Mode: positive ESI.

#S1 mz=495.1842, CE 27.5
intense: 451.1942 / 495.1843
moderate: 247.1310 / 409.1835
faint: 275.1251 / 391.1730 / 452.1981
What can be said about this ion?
Ion C22H32NaO11+, likely [M+Na]+ of C22H32O11; structure open.
Annotated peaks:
  m/z 247.1310 C13H20NaO3+
  m/z 275.1251 C14H20NaO4+
  m/z 391.1730 C19H28NaO7+
  m/z 409.1835 C19H30NaO8+ (loss of C3H2O3)
  m/z 451.1942 C21H32NaO9+ (loss of CO2)
  m/z 495.1843 C22H32NaO11+ precursor

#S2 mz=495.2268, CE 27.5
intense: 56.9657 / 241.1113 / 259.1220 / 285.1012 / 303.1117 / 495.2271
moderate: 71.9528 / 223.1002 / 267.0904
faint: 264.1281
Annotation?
No confident match or formula.

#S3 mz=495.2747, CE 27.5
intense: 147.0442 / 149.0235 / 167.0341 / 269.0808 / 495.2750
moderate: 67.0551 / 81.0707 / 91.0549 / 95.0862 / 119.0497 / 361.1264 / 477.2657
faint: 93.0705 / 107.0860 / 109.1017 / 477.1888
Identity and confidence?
The ion is C30H39O6+.
Annotated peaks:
  m/z 67.0551 C5H7+
  m/z 81.0707 C6H9+
  m/z 91.0549 C7H7+
  m/z 93.0705 C7H9+
  m/z 95.0862 C7H11+
  m/z 107.0860 C8H11+
  m/z 109.1017 C8H13+
  m/z 119.0497 C8H7O+
  m/z 147.0442 C9H7O2+
  m/z 149.0235 C8H5O3+
  m/z 167.0341 C8H7O4+
  m/z 269.0808 C16H13O4+
  m/z 477.2657 C30H37O5+ (loss of H2O)
  m/z 495.2750 C30H39O6+ precursor

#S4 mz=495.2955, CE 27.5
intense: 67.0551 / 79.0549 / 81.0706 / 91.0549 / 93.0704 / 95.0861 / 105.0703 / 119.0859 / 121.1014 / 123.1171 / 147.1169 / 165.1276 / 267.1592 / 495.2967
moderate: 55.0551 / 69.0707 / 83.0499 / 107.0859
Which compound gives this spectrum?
The ion is C27H43O8+.
Annotated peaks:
  m/z 55.0551 C4H7+
  m/z 67.0551 C5H7+
  m/z 69.0707 C5H9+
  m/z 79.0549 C6H7+
  m/z 81.0706 C6H9+
  m/z 83.0499 C5H7O+
  m/z 91.0549 C7H7+
  m/z 93.0704 C7H9+
  m/z 95.0861 C7H11+
  m/z 105.0703 C8H9+
  m/z 107.0859 C8H11+
  m/z 119.0859 C9H11+
  m/z 121.1014 C9H13+
  m/z 123.1171 C9H15+
  m/z 147.1169 C11H15+
  m/z 165.1276 C11H17O+
  m/z 267.1592 C15H23O4+
  m/z 495.2967 C27H43O8+ precursor

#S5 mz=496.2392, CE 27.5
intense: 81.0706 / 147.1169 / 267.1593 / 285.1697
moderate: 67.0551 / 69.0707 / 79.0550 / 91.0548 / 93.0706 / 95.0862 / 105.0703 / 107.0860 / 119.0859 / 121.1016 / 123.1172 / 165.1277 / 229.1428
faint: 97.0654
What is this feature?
Ion C21H38NO12+, likely [M+NH4]+ of C21H34O12; structure open.
Annotated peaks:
  m/z 67.0551 C5H7+
  m/z 69.0707 C5H9+
  m/z 79.0550 C6H7+
  m/z 81.0706 C6H9+
  m/z 91.0548 C7H7+
  m/z 93.0706 C7H9+
  m/z 95.0862 C7H11+
  m/z 97.0654 C6H9O+
  m/z 105.0703 C8H9+
  m/z 107.0860 C8H11+
  m/z 119.0859 C9H11+
  m/z 121.1016 C9H13+
  m/z 123.1172 C9H15+
  m/z 147.1169 C11H15+
  m/z 165.1277 C11H17O+
  m/z 267.1593 C15H23O4+
  m/z 285.1697 C15H25O5+

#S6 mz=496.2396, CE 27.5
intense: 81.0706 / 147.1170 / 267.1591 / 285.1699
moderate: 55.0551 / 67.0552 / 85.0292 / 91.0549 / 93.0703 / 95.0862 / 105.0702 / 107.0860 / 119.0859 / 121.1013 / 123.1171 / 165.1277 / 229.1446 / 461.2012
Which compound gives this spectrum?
Ion C21H38NO12+, likely [M+NH4]+ of C21H34O12; structure open.
Annotated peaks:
  m/z 55.0551 C4H7+
  m/z 67.0552 C5H7+
  m/z 81.0706 C6H9+
  m/z 85.0292 C4H5O2+
  m/z 91.0549 C7H7+
  m/z 93.0703 C7H9+
  m/z 95.0862 C7H11+
  m/z 105.0702 C8H9+
  m/z 107.0860 C8H11+
  m/z 119.0859 C9H11+
  m/z 121.1013 C9H13+
  m/z 123.1171 C9H15+
  m/z 147.1170 C11H15+
  m/z 165.1277 C11H17O+
  m/z 229.1446 C12H21O4+
  m/z 267.1591 C15H23O4+
  m/z 285.1699 C15H25O5+
  m/z 461.2012 C21H33O11+ (loss of H2O + NH3)

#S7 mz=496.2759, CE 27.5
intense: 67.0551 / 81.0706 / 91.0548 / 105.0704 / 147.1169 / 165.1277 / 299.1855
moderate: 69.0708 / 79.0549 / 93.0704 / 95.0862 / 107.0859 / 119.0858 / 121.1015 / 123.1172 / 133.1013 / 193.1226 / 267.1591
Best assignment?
Ion C22H42NO11+, likely [M+NH4]+ of C22H38O11; structure open.
Annotated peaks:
  m/z 67.0551 C5H7+
  m/z 69.0708 C5H9+
  m/z 79.0549 C6H7+
  m/z 81.0706 C6H9+
  m/z 91.0548 C7H7+
  m/z 93.0704 C7H9+
  m/z 95.0862 C7H11+
  m/z 105.0704 C8H9+
  m/z 107.0859 C8H11+
  m/z 119.0858 C9H11+
  m/z 121.1015 C9H13+
  m/z 123.1172 C9H15+
  m/z 133.1013 C10H13+
  m/z 147.1169 C11H15+
  m/z 165.1277 C11H17O+
  m/z 193.1226 C12H17O2+
  m/z 267.1591 C15H23O4+
  m/z 299.1855 C16H27O5+

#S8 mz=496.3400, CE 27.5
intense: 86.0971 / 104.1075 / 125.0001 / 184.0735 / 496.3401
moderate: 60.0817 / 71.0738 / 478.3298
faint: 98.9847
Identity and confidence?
Lipid: LPC 16:0 (C24H50NO7P, [M+H]+).
Annotated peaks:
  m/z 60.0817 C3H10N+
  m/z 86.0971 C5H12N+
  m/z 98.9847 H4O4P+
  m/z 104.1075 C5H14NO+
  m/z 125.0001 C2H6O4P+
  m/z 184.0735 C5H15NO4P+
  m/z 478.3298 C24H49NO6P+ (loss of H2O)
  m/z 496.3401 C24H51NO7P+ precursor

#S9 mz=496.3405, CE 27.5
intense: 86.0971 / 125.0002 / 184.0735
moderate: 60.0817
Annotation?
[M+H]+ of LPC 16:0, C24H50NO7P (rule-based lipid annotation).
Annotated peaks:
  m/z 60.0817 C3H10N+
  m/z 86.0971 C5H12N+
  m/z 125.0002 C2H6O4P+
  m/z 184.0735 C5H15NO4P+

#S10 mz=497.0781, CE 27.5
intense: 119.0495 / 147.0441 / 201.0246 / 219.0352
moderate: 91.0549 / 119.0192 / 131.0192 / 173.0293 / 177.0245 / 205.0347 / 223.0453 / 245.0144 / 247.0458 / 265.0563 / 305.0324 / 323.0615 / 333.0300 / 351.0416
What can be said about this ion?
No annotation.

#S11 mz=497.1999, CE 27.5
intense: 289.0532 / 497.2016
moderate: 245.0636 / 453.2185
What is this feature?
Ion C22H34NaO11+, likely [M+Na]+ of C22H34O11; structure open.
Annotated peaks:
  m/z 245.0636 C8H14NaO7+
  m/z 289.0532 C9H14NaO9+
  m/z 497.2016 C22H34NaO11+ precursor

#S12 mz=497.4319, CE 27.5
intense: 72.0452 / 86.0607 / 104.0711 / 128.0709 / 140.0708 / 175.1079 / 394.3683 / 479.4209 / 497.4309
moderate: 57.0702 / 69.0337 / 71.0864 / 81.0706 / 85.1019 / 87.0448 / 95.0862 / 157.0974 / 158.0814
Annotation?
Ion C29H57N2O4+; neutral C29H56N2O4, RDBE 3; structure open.
Annotated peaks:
  m/z 57.0702 C4H9+
  m/z 69.0337 C4H5O+
  m/z 71.0864 C5H11+
  m/z 72.0452 C3H6NO+
  m/z 81.0706 C6H9+
  m/z 85.1019 C6H13+
  m/z 86.0607 C4H8NO+
  m/z 87.0448 C4H7O2+
  m/z 95.0862 C7H11+
  m/z 104.0711 C4H10NO2+
  m/z 128.0709 C6H10NO2+
  m/z 140.0708 C7H10NO2+
  m/z 157.0974 C7H13N2O2+
  m/z 158.0814 C7H12NO3+
  m/z 175.1079 C7H15N2O3+
  m/z 394.3683 C25H48NO2+
  m/z 479.4209 C29H55N2O3+ (loss of H2O)
  m/z 497.4309 C29H57N2O4+ precursor

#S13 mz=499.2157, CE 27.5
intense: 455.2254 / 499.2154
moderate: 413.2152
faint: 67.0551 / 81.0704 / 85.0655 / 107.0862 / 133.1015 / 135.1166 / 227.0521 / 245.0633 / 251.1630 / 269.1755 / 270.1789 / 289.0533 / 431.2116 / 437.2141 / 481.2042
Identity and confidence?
Ion C22H36NaO11+, likely [M+Na]+ of C22H36O11; structure open.
Annotated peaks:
  m/z 67.0551 C5H7+
  m/z 81.0704 C6H9+
  m/z 85.0655 C5H9O+
  m/z 107.0862 C8H11+
  m/z 133.1015 C10H13+
  m/z 135.1166 C10H15+
  m/z 227.0521 C8H12NaO6+
  m/z 245.0633 C8H14NaO7+
  m/z 251.1630 C13H24NaO3+
  m/z 269.1755 C15H25O4+
  m/z 289.0533 C9H14NaO9+
  m/z 413.2152 C19H34NaO8+ (loss of C3H2O3)
  m/z 437.2141 C21H34NaO8+ (loss of CH2O3)
  m/z 455.2254 C21H36NaO9+ (loss of CO2)
  m/z 481.2042 C22H34NaO10+ (loss of H2O)
  m/z 499.2154 C22H36NaO11+ precursor

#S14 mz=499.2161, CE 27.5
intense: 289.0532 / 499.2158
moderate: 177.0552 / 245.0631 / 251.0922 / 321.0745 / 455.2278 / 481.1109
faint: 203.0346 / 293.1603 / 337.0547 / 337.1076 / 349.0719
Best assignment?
Unassigned.

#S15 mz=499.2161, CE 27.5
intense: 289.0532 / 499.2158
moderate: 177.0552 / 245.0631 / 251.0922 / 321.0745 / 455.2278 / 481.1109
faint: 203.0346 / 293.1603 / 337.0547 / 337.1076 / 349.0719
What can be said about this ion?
No confident match or formula.

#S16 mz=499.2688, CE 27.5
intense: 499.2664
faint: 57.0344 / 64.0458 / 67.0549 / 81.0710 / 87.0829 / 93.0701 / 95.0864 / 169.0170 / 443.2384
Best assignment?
Unassigned.

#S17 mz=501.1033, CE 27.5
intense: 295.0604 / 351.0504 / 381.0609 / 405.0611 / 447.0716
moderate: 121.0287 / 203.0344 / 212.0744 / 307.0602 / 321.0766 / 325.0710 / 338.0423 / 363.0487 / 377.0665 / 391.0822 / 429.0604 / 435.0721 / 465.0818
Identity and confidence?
The ion is C24H21O12+.
Annotated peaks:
  m/z 121.0287 C7H5O2+
  m/z 203.0344 C11H7O4+
  m/z 295.0604 C17H11O5+
  m/z 307.0602 C18H11O5+
  m/z 321.0766 C19H13O5+
  m/z 325.0710 C18H13O6+
  m/z 338.0423 C18H10O7+•
  m/z 351.0504 C19H11O7+
  m/z 377.0665 C21H13O7+
  m/z 381.0609 C20H13O8+
  m/z 391.0822 C22H15O7+
  m/z 405.0611 C22H13O8+ (loss of C2H8O4)
  m/z 429.0604 C24H13O8+ (loss of H8O4)
  m/z 435.0721 C23H15O9+ (loss of CH6O3)
  m/z 447.0716 C24H15O9+ (loss of 3 H2O)
  m/z 465.0818 C24H17O10+ (loss of 2 H2O)

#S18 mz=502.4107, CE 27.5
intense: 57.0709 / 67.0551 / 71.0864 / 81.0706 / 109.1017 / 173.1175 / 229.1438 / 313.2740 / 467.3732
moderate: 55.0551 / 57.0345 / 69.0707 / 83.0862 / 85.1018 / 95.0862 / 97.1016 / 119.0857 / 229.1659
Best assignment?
Best ion formula, uncertain: C28H56NO6+.
Annotated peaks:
  m/z 55.0551 C4H7+
  m/z 57.0345 C3H5O+
  m/z 57.0709 C4H9+
  m/z 67.0551 C5H7+
  m/z 69.0707 C5H9+
  m/z 71.0864 C5H11+
  m/z 81.0706 C6H9+
  m/z 83.0862 C6H11+
  m/z 85.1018 C6H13+
  m/z 95.0862 C7H11+
  m/z 97.1016 C7H13+
  m/z 109.1017 C8H13+
  m/z 119.0857 C9H11+
  m/z 173.1175 C9H17O3+
  m/z 229.1438 C12H21O4+
  m/z 313.2740 C19H37O3+
  m/z 467.3732 C28H51O5+ (loss of H2O + NH3)

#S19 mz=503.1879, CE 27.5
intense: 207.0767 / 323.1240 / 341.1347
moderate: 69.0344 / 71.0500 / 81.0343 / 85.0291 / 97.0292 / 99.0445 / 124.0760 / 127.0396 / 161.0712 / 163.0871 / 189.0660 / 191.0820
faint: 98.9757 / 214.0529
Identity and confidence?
Ion C21H31N2O12+, likely [M+H]+ of C21H30N2O12; structure open.
Annotated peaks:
  m/z 69.0344 C4H5O+
  m/z 71.0500 C4H7O+
  m/z 81.0343 C5H5O+
  m/z 85.0291 C4H5O2+
  m/z 97.0292 C5H5O2+
  m/z 99.0445 C5H7O2+
  m/z 124.0760 C7H10NO+
  m/z 127.0396 C6H7O3+
  m/z 161.0712 C9H9N2O+
  m/z 163.0871 C9H11N2O+
  m/z 189.0660 C10H9N2O2+
  m/z 191.0820 C10H11N2O2+
  m/z 207.0767 C10H11N2O3+
  m/z 323.1240 C15H19N2O6+
  m/z 341.1347 C15H21N2O7+

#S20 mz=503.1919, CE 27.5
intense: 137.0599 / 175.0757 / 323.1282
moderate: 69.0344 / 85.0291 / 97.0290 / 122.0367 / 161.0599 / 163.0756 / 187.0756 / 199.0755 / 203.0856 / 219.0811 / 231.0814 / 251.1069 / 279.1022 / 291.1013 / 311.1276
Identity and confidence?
The ion is C26H31O10+. Class: 2-arylbenzofuran flavonoids.
Annotated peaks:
  m/z 69.0344 C4H5O+
  m/z 85.0291 C4H5O2+
  m/z 97.0290 C5H5O2+
  m/z 137.0599 C8H9O2+
  m/z 161.0599 C10H9O2+
  m/z 163.0756 C10H11O2+
  m/z 175.0757 C11H11O2+
  m/z 187.0756 C12H11O2+
  m/z 199.0755 C13H11O2+
  m/z 203.0856 C16H11+
  m/z 219.0811 C16H11O+
  m/z 231.0814 C17H11O+
  m/z 251.1069 C17H15O2+
  m/z 279.1022 C18H15O3+
  m/z 291.1013 C19H15O3+
  m/z 311.1276 C19H19O4+
  m/z 323.1282 C20H19O4+

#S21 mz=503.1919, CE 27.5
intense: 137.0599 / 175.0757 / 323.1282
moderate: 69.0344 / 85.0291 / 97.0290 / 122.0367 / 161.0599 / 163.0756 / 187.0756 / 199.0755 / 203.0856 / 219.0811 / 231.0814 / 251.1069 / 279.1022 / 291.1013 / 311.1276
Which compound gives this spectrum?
The ion is C26H31O10+. Class: 2-arylbenzofuran flavonoids.
Annotated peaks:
  m/z 69.0344 C4H5O+
  m/z 85.0291 C4H5O2+
  m/z 97.0290 C5H5O2+
  m/z 137.0599 C8H9O2+
  m/z 161.0599 C10H9O2+
  m/z 163.0756 C10H11O2+
  m/z 175.0757 C11H11O2+
  m/z 187.0756 C12H11O2+
  m/z 199.0755 C13H11O2+
  m/z 203.0856 C16H11+
  m/z 219.0811 C16H11O+
  m/z 231.0814 C17H11O+
  m/z 251.1069 C17H15O2+
  m/z 279.1022 C18H15O3+
  m/z 291.1013 C19H15O3+
  m/z 311.1276 C19H19O4+
  m/z 323.1282 C20H19O4+

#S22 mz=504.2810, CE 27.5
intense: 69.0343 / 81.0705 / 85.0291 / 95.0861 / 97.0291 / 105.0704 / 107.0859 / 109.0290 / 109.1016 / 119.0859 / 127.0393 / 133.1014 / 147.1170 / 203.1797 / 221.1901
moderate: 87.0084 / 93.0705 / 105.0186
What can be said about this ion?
Ion C24H42NO10+, likely [M+NH4]+ of C24H38O10; structure open. Class: Prenol lipids.
Annotated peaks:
  m/z 69.0343 C4H5O+
  m/z 81.0705 C6H9+
  m/z 85.0291 C4H5O2+
  m/z 87.0084 C3H3O3+
  m/z 93.0705 C7H9+
  m/z 95.0861 C7H11+
  m/z 97.0291 C5H5O2+
  m/z 105.0186 C3H5O4+
  m/z 105.0704 C8H9+
  m/z 107.0859 C8H11+
  m/z 109.0290 C6H5O2+
  m/z 109.1016 C8H13+
  m/z 119.0859 C9H11+
  m/z 127.0393 C6H7O3+
  m/z 133.1014 C10H13+
  m/z 147.1170 C11H15+
  m/z 203.1797 C15H23+
  m/z 221.1901 C15H25O+

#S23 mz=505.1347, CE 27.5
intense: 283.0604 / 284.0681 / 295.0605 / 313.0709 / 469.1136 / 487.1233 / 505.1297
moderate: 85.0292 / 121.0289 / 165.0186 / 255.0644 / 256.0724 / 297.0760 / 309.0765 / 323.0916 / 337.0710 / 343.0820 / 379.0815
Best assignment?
Ion C24H25O12+, likely [M+H]+ of C24H24O12; structure open.
Annotated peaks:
  m/z 85.0292 C4H5O2+
  m/z 121.0289 C7H5O2+
  m/z 165.0186 C8H5O4+
  m/z 283.0604 C16H11O5+
  m/z 284.0681 C16H12O5+•
  m/z 295.0605 C17H11O5+
  m/z 297.0760 C17H13O5+
  m/z 309.0765 C18H13O5+
  m/z 313.0709 C17H13O6+
  m/z 323.0916 C19H15O5+
  m/z 337.0710 C19H13O6+
  m/z 343.0820 C18H15O7+
  m/z 379.0815 C21H15O7+
  m/z 469.1136 C24H21O10+ (loss of 2 H2O)
  m/z 487.1233 C24H23O11+ (loss of H2O)
  m/z 505.1297 C24H25O12+ precursor
Possible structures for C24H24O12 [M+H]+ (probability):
  CC(O)C(=O)OCC1OC(c2c(O)cc(O)c3c(=O)cc(-c4ccc(O)cc4)oc23)C(O)C(O)C1O (in silico) (10%)
  CC(O)C(=O)OC1C(c2c(O)cc(O)c3c(=O)cc(-c4ccc(O)cc4)oc23)OC(CO)C(O)C1O (in silico) (6%)
  other (84%)

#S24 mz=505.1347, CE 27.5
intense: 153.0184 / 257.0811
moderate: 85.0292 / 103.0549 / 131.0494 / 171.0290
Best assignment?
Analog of 6''-Malonylcosmosiin (O=C(O)CC(=O)OCC1OC(Oc2cc(O)c3c(=O)cc(-c4ccc(O)cc4)oc3c2)C(O)C(O)C1O); mass difference -13.9793, +H2 -O. That gives C24H24O12 ([M+H]+). The scaffold is a hypothesis.
Annotated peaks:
  m/z 131.0494 C9H7O+
  m/z 153.0184 C7H5O4+
  m/z 171.0290 C7H7O5+
  m/z 257.0811 C15H13O4+

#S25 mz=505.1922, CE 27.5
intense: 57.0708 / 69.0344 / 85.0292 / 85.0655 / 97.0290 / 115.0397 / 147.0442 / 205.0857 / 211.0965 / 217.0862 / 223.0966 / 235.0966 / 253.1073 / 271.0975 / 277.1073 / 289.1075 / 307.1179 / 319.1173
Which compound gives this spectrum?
Ion C22H33O13+, likely [M+H]+ of C22H32O13; structure open.
Annotated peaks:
  m/z 57.0708 C4H9+
  m/z 69.0344 C4H5O+
  m/z 85.0292 C4H5O2+
  m/z 85.0655 C5H9O+
  m/z 97.0290 C5H5O2+
  m/z 115.0397 C5H7O3+
  m/z 147.0442 C9H7O2+
  m/z 205.0857 C12H13O3+
  m/z 211.0965 C11H15O4+
  m/z 217.0862 C13H13O3+
  m/z 223.0966 C12H15O4+
  m/z 235.0966 C13H15O4+
  m/z 253.1073 C13H17O5+
  m/z 271.0975 C16H15O4+
  m/z 277.1073 C15H17O5+
  m/z 307.1179 C16H19O6+

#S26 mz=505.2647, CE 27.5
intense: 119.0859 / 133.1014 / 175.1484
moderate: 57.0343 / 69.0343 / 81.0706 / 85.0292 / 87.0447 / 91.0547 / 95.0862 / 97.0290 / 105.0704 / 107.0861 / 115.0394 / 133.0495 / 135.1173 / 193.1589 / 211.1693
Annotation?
The ion is C24H41O11+.
Annotated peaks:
  m/z 57.0343 C3H5O+
  m/z 69.0343 C4H5O+
  m/z 81.0706 C6H9+
  m/z 85.0292 C4H5O2+
  m/z 87.0447 C4H7O2+
  m/z 91.0547 C7H7+
  m/z 95.0862 C7H11+
  m/z 97.0290 C5H5O2+
  m/z 105.0704 C8H9+
  m/z 107.0861 C8H11+
  m/z 115.0394 C5H7O3+
  m/z 119.0859 C9H11+
  m/z 133.0495 C5H9O4+
  m/z 133.1014 C10H13+
  m/z 135.1173 C10H15+
  m/z 175.1484 C13H19+
  m/z 193.1589 C13H21O+
  m/z 211.1693 C13H23O2+

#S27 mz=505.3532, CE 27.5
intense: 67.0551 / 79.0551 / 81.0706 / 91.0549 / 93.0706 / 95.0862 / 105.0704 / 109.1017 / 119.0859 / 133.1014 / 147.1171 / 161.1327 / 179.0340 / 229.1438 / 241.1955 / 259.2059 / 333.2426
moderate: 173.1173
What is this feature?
The ion is C30H49O6+.
Annotated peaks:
  m/z 67.0551 C5H7+
  m/z 79.0551 C6H7+
  m/z 81.0706 C6H9+
  m/z 91.0549 C7H7+
  m/z 93.0706 C7H9+
  m/z 95.0862 C7H11+
  m/z 105.0704 C8H9+
  m/z 109.1017 C8H13+
  m/z 119.0859 C9H11+
  m/z 133.1014 C10H13+
  m/z 147.1171 C11H15+
  m/z 161.1327 C12H17+
  m/z 173.1173 C9H17O3+
  m/z 179.0340 C9H7O4+
  m/z 229.1438 C12H21O4+
  m/z 241.1955 C18H25+
  m/z 259.2059 C18H27O+
  m/z 333.2426 C21H33O3+

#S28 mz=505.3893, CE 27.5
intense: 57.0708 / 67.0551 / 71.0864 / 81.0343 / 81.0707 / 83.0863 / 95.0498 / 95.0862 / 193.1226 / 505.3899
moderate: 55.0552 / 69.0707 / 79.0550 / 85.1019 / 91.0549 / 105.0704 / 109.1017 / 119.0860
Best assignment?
The ion is C31H53O5+.
Annotated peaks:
  m/z 55.0552 C4H7+
  m/z 57.0708 C4H9+
  m/z 67.0551 C5H7+
  m/z 69.0707 C5H9+
  m/z 71.0864 C5H11+
  m/z 79.0550 C6H7+
  m/z 81.0343 C5H5O+
  m/z 81.0707 C6H9+
  m/z 83.0863 C6H11+
  m/z 85.1019 C6H13+
  m/z 91.0549 C7H7+
  m/z 95.0498 C6H7O+
  m/z 95.0862 C7H11+
  m/z 105.0704 C8H9+
  m/z 109.1017 C8H13+
  m/z 119.0860 C9H11+
  m/z 193.1226 C12H17O2+
  m/z 505.3899 C31H53O5+ precursor

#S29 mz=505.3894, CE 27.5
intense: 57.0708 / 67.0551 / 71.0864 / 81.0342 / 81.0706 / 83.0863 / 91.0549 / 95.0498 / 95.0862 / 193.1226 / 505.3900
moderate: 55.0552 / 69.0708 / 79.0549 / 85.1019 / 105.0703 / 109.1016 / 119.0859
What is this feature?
The ion is C31H53O5+.
Annotated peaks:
  m/z 55.0552 C4H7+
  m/z 57.0708 C4H9+
  m/z 67.0551 C5H7+
  m/z 69.0708 C5H9+
  m/z 71.0864 C5H11+
  m/z 79.0549 C6H7+
  m/z 81.0342 C5H5O+
  m/z 81.0706 C6H9+
  m/z 83.0863 C6H11+
  m/z 85.1019 C6H13+
  m/z 91.0549 C7H7+
  m/z 95.0498 C6H7O+
  m/z 95.0862 C7H11+
  m/z 105.0703 C8H9+
  m/z 109.1016 C8H13+
  m/z 119.0859 C9H11+
  m/z 193.1226 C12H17O2+
  m/z 505.3900 C31H53O5+ precursor

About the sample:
Organism listed for the study: Rhynchosia volubilis
Mass spectrometer: Q Exactive
Dataset: Reference metabolome of Rhynchosia volubilis, several tissues, redundant spectra removed
